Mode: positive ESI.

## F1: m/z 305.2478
  95.086 | 5% [C7H11+]
  98.100 | 3%
  109.099 | 6%
  121.100 | 9% [C9H13+ (C11H20O2 lost)]
  123.114 | 6%
  125.134 | 8% [C9H17+ (C11H16O2 lost)]
  133.100 | 4% [C10H13+ (C10H20O2 lost)]
  135.118 | 12% [C10H15+ (C10H18O2 lost)]
  147.114 | 3%
  149.132 | 12% [C11H17+ (C9H16O2 lost)]
  151.146 | 3%
  161.135 | 9%
  163.147 | 9% [C12H19+ (C8H14O2 lost)]
  167.107 | 3%
  175.149 | 5% [C13H19+ (C7H14O2 lost)]
  176.158 | 4%
  177.163 | 16% [C13H21+ (C7H12O2 lost)]
  178.167 | 3%
  181.124 | 5% [C11H17O2+ (C9H16 lost)]
  199.143 | 4%
  201.163 | 3%
  203.186 | 4%
  213.163 | 4%
  217.162 | 5%
  227.181 | 5% [C17H23+ (C3H10O2 lost)]
  231.207 | 4%
  235.165 | 3%
  259.240 | 81% [C19H31+ (CH2O2 lost)]
  259.304 | 5%
  260.243 | 15%
  261.252 | 3%
  270.224 | 3%
  287.238 | 25% [C20H31O+ (H2O lost)]
  288.243 | 4%
  289.204 | 3%
  305.248 | 100% [C20H33O2+ (precursor)]
Tentative composition C20H33O2+. Eluted at 7.4 min.

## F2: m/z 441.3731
  95.086 | 5% [C7H11+]
  107.086 | 4% [C8H11+]
  109.101 | 10% [C8H13+]
  121.100 | 3% [C9H13+]
  123.116 | 4% [C9H15+]
  135.117 | 4% [C10H15+]
  137.133 | 3% [C10H17+]
  149.131 | 7% [C11H17+]
  161.130 | 2%
  163.149 | 4% [C12H19+]
  167.107 | 4% [C10H15O2+]
  177.165 | 3% [C13H21+]
  179.106 | 2% [C11H15O2+]
  179.179 | 2% [C13H23+]
  181.121 | 4% [C11H17O2+]
  191.179 | 12% [C14H23+]
  192.183 | 3%
  195.138 | 2% [C12H19O2+]
  203.179 | 6% [C15H23+]
  205.195 | 12% [C15H25+]
  207.210 | 2% [C15H27+]
  217.198 | 3% [C16H25+]
  219.212 | 7% [C16H27+]
  223.168 | 3% [C14H23O2+]
  231.209 | 2% [C17H27+]
  235.169 | 4% [C15H23O2+]
  237.189 | 3%
  245.225 | 2% [C18H29+ (C12H20O2 lost)]
  247.166 | 2%
  249.184 | 3% [C16H25O2+ (C14H24 lost)]
  261.187 | 2% [C17H25O2+ (C13H24 lost)]
  289.214 | 2% [C19H29O2+ (C11H20 lost)]
  299.274 | 2% [C22H35+ (C8H14O2 lost)]
  331.265 | 3% [C22H35O2+ (C8H14 lost)]
  371.296 | 2% [C25H39O2+ (C5H10 lost)]
  441.373 | 100% [C30H49O2+ (precursor)]
The ion is C30H49O2+. Eluted at 7.6 min.

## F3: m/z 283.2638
  81.069 | 14% [C6H9+]
  83.084 | 12% [C6H11+]
  85.102 | 17% [C6H13+ (C12H22O2 lost)]
  97.066 | 13% [C6H9O+ (C12H26O lost)]
  102.096 | 12%
  111.122 | 19%
  113.100 | 14%
  115.112 | 17% [C7H15O+ (C11H20O lost)]
  121.104 | 35%
  123.121 | 30%
  125.098 | 15% [C8H13O+ (C10H22O lost)]
  129.090 | 17% [C7H13O2+ (C11H22 lost)]
  135.115 | 17% [C10H15+ (C8H20O2 lost)]
  135.140 | 14%
  139.119 | 16%
  141.163 | 12% [C10H21+ (C8H14O2 lost)]
  149.134 | 16% [C11H17+ (C7H18O2 lost)]
  157.131 | 15%
  163.160 | 15%
  167.152 | 15%
  169.195 | 16% [C12H25+ (C6H10O2 lost)]
  171.138 | 33% [C10H19O2+ (C8H16 lost)]
  177.160 | 17%
  181.157 | 21% [C12H21O+ (C6H14O lost)]
  185.155 | 13% [C11H21O2+ (C7H14 lost)]
  191.179 | 22%
  199.173 | 43%
  209.190 | 18% [C14H25O+ (C4H10O lost)]
  213.186 | 27% [C13H25O2+ (C5H10 lost)]
  227.203 | 13% [C14H27O2+ (C4H8 lost)]
  241.272 | 12%
  247.242 | 88% [C18H31+ (2 H2O lost)]
  248.245 | 13%
  265.252 | 100% [C18H33O+ (H2O lost)]
  266.258 | 24%
  283.261 | 53% [C18H35O2+ (precursor)]
The ion is C18H35O2+. Eluted at 7.8 min.

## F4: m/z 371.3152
  97.095 | 2%
  101.059 | 7% [C5H9O2+]
  111.042 | 15%
  113.131 | 1%
  129.055 | 100% [C6H9O3+]
  130.055 | 4%
  147.066 | 46% [C6H11O4+]
  148.073 | 8%
  202.862 | 3%
  241.178 | 4% [C14H25O3+ (C8H18O lost)]
  242.185 | 6%
  259.190 | 27% [C14H27O4+ (C8H16 lost)]
  260.189 | 11%
  303.822 | 2%
  335.060 | 3%
  353.254 | 2%
  355.070 | 3%
  369.287 | 3%
  369.425 | 4%
Level 3: C22H42O4 | [M+H]+ | Di(2-ethylhexyl) adipate or isomer | CCCCC(CC)COC(=O)CCCCC(=O)OCC(CC)CCCC. Eluted at 8.4 min.

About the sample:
Species: Homo sapiens
Instrument: maXis
Preparation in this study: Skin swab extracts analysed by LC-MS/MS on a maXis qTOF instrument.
Material: skin swab extract
Title: skin swabs
Keywords: skin swabs, lesions
